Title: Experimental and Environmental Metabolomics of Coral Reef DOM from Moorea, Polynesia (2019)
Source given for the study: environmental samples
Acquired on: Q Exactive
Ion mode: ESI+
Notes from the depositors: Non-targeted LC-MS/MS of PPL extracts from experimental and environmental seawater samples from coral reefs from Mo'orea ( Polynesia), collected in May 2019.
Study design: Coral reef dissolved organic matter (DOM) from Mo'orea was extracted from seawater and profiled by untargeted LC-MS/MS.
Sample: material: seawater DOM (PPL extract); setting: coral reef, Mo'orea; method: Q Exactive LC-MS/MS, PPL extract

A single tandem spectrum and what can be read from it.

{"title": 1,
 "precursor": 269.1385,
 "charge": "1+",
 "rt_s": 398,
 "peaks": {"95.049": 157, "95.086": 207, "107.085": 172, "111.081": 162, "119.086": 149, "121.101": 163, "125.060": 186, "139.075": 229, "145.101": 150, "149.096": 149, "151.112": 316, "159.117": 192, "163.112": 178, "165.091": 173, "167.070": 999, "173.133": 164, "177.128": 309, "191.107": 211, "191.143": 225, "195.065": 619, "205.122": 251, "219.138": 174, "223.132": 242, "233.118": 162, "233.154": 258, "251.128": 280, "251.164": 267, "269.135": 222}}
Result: Ion formula C14H21O5+; adduct and structure open.
Fragment ions: 95.049: C6H7O+; 95.086: C7H11+; 107.085: C8H11+; 111.081: C7H11O+; 119.086: C9H11+; 121.101: C9H13+; 125.060: C7H9O2+; 139.075: C8H11O2+; 145.101: C11H13+; 149.096: C10H13O+; 151.112: C10H15O+; 159.117: C12H15+; 163.112: C11H15O+; 165.091: C10H13O2+; 167.070: C9H11O3+; 173.133: C13H17+ loss of CH4O5; 177.128: C12H17O+ loss of C2H4O4; 191.107: C12H15O2+ loss of C2H6O3; 191.143: C13H19O+ loss of CH2O4; 195.065: C10H11O4+ loss of C4H10O; 205.122: C13H17O2+ loss of CH2O2 + H2O; 223.132: C13H19O3+ loss of CH2O2; 233.118: C14H17O3+ loss of 2 H2O; 251.128: C14H19O4+ loss of H2O
